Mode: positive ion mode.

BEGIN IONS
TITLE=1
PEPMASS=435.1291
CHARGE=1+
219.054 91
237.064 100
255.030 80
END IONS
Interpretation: Unassigned. RT = 108 s

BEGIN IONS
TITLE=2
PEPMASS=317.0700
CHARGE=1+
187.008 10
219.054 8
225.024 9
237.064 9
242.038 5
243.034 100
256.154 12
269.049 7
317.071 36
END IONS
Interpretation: Not annotated. RT = 113 s

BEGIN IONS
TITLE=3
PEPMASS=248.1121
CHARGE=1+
98.060 4 C5H8NO+
138.091 14 C8H12NO+
156.102 9 C8H14NO2+
157.086 6 C8H13O3+
166.086 33 C9H12NO2+
183.085 11
184.097 100 C9H14NO3+
184.133 4
188.128 54
201.095 5
202.108 25 C9H16NO4+
202.144 6
211.080 4
212.092 72 C10H14NO4+
229.090 4
230.103 30 C10H16NO5+
230.138 6
248.112 29 precursor
END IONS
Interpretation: Likely formula C10H17NO6 ([M+H]+, ion C10H18NO6+). Class: Carboxylic acids and derivatives. (p = 0.97). RT = 115 s.
Chance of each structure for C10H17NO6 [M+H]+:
- 7% NC(CC(CCCCC(=O)O)C(=O)O)C(=O)O (in silico)
- 5% NC(CCCC(CCC(=O)O)C(=O)O)C(=O)O (in silico)
- 88% none of these

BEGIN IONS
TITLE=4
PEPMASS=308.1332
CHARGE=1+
70.065 7 C4H8N+
85.065 9 C5H9O+
106.050 5 C3H8NO3+
127.086 5
136.062 4
160.097 35 C7H14NO3+
172.097 12 C8H14NO3+
190.107 20 C8H16NO4+
198.112 4 C10H16NO3+
236.113 100 C9H18NO6+
244.118 9 C11H18NO5+
246.123 13
262.130 9
290.124 5 C12H20NO7+
308.132 4 precursor
END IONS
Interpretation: Likely formula C12H21NO8 ([M+H]+, ion C12H22NO8+). (p = 0.94). RT = 125 s

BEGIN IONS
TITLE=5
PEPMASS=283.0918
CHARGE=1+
96.044 19 C5H6NO+
142.050 100 C6H8NO3+
237.087 45 C11H13N2O4+
283.092 27 precursor
END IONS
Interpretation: Level 4: C12H14N2O6 | [M+H]+. RT = 124 s

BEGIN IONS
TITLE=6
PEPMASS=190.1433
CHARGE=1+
55.055 4 C4H7+
72.081 11 C4H10N+
82.065 2 C5H8N+
83.049 2 C5H7O+
84.081 3 C5H10N+
86.096 2 C5H12N+
88.039 2 C3H6NO2+
90.091 6 C4H12NO+
98.060 2 C5H8NO+
100.076 4 C5H10NO+
101.060 16 C5H9O2+
105.963 12
112.076 11 C6H10NO+
112.991 3
119.036 3
126.128 3 C8H16N+
130.086 6 C6H12NO2+
131.002 8
142.086 3 C7H12NO2+
143.081 1
144.102 15 C7H14NO2+
144.138 4 C8H18NO+
149.012 12
149.953 5
154.050 1
154.123 26 C9H16NO+
160.097 2 C7H14NO3+
162.989 3
165.987 2
166.986 2
167.023 2
167.964 3
171.085 1
172.097 2
172.133 21 C9H18NO2+
190.144 100 precursor
END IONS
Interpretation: Likely formula C9H19NO3 ([M+H]+, ion C9H20NO3+). (p = 0.98). RT = 106 s

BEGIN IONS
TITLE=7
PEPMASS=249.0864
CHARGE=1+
130.065 9 C9H8N+
135.023 9
149.012 7
150.055 4 C8H8NO2+
153.034 8
157.076 55 C10H9N2+
158.060 18 C10H8NO+
175.087 32 C10H11N2O+
184.097 4
185.071 25 C11H9N2O+
193.029 7
202.107 5
203.081 25 C11H11N2O2+
231.076 100 C12H11N2O3+
END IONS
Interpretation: Ion formula probably C12H13N2O4+. (p = 0.67). RT = 123 s

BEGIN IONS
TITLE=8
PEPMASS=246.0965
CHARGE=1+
136.076 8 C8H10NO+
154.086 18 C8H12NO2+
155.070 5 C8H11O3+
164.071 21 C9H10NO2+
182.081 100 C9H12NO3+
183.065 5 C9H11O4+
200.092 29 C9H14NO4+
210.076 36 C10H12NO4+
228.086 33 C10H14NO5+
246.098 30 precursor
END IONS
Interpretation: Likely formula C10H15NO6 ([M+H]+, ion C10H16NO6+). Class: Carboxylic acids and derivatives. (p = 0.96). RT = 105 s.
Chance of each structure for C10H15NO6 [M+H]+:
- 6% NC(CC(CC=CCC(=O)O)C(=O)O)C(=O)O (in silico)
- 4% NC(CC1(C(=O)O)CC2OCCC2O1)C(=O)O (in silico)
- 90% none of these

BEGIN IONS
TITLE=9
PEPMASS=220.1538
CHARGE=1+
85.065 7
128.107 5 C7H14NO+
156.102 21 C8H14NO2+
174.113 16 C8H16NO3+
174.149 100 C9H20NO2+
180.063 6
192.123 5 C8H18NO4+
202.107 18
220.154 57 precursor
END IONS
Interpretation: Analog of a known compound (CC(C)C(NC(C)C(O)O)C(=O)O); mass difference +28.0313, +C2H4. Formula C10H21NO4, [M+H]+. The link is tentative. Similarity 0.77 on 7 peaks. RT = 128 s

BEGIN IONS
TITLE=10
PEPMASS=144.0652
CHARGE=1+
70.065 5 C4H8N+
98.060 100 C5H8NO+
98.096 18
120.024 6
121.966 8
144.065 33 precursor
END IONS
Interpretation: Composition C6H10NO3+; not identified further. (p = 1.00). RT = 118 s

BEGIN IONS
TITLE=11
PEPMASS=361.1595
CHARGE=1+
70.065 8 C4H8N+
72.081 5 C4H10N+
84.081 22 C5H10N+
85.065 5 C5H9O+
86.097 34 C5H12N+
116.070 5 C5H10NO2+
126.055 5 C6H8NO2+
129.102 17 C6H13N2O+
140.071 6 C7H10NO2+
141.102 5 C7H13N2O+
142.086 7 C7H12NO2+
148.097 19 C6H14NO3+
155.118 6 C8H15N2O+
157.061 5 C6H9N2O3+
170.081 100 C8H12NO3+
174.112 18 C8H16NO3+
180.066 5 C9H10NO3+
183.113 12 C9H15N2O2+
200.139 37
210.113 5 C11H16NO3+
238.107 5 C12H16NO4+
255.098 5 C11H15N2O5+
257.114 5 C11H17N2O5+
266.102 61 C13H16NO5+
271.129 7 C12H19N2O5+
272.137 6
283.128 30 C13H19N2O5+
284.113 62 C13H18NO6+
301.138 17
308.112 14 C15H18NO6+
315.155 7 C14H23N2O6+
325.139 15 C15H21N2O6+
326.123 13 C15H20NO7+
343.150 18 C15H23N2O7+
344.134 14 C15H22NO8+
361.160 55 precursor
END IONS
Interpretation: Likely formula C15H24N2O8 ([M+H]+, ion C15H25N2O8+). (p = 0.82). RT = 130 s

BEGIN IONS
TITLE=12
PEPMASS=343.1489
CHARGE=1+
70.065 9 C4H8N+
72.081 6 C4H10N+
84.081 10 C5H10N+
86.096 2 C5H12N+
87.044 2 C4H7O2+
111.055 3 C5H7N2O+
116.071 5 C5H10NO2+
128.070 3 C6H10NO2+
152.070 2 C8H10NO2+
157.061 11 C6H9N2O3+
164.070 3 C9H10NO2+
168.065 2 C8H10NO3+
199.109 2 C9H15N2O3+
211.107 3 C10H15N2O3+
213.087 8 C9H13N2O4+
220.097 3 C12H14NO3+
227.102 2 C10H15N2O4+
238.107 2 C12H16NO4+
245.087 5
257.113 34 C11H17N2O5+
262.108 5 C14H16NO4+
265.118 6 C13H17N2O4+
266.102 19 C13H16NO5+
279.134 2 C14H19N2O4+
280.117 5 C14H18NO5+
283.130 3 C13H19N2O5+
290.102 7 C15H16NO5+
296.115 2
296.160 3
297.144 14 C14H21N2O5+
297.177 2
299.161 2 C14H23N2O5+
307.129 3 C15H19N2O5+
308.113 11 C15H18NO6+
325.141 5
343.150 100 precursor
END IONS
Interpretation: Ion formula probably C15H23N2O7+. (p = 0.72). RT = 129 s

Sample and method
Organism: Gorilla gorilla
Mass spectrometer: Q Exactive
Extract: 50% methanol
Method: LC-MS/MS, Q Exactive, DDA
Material: feces
Study: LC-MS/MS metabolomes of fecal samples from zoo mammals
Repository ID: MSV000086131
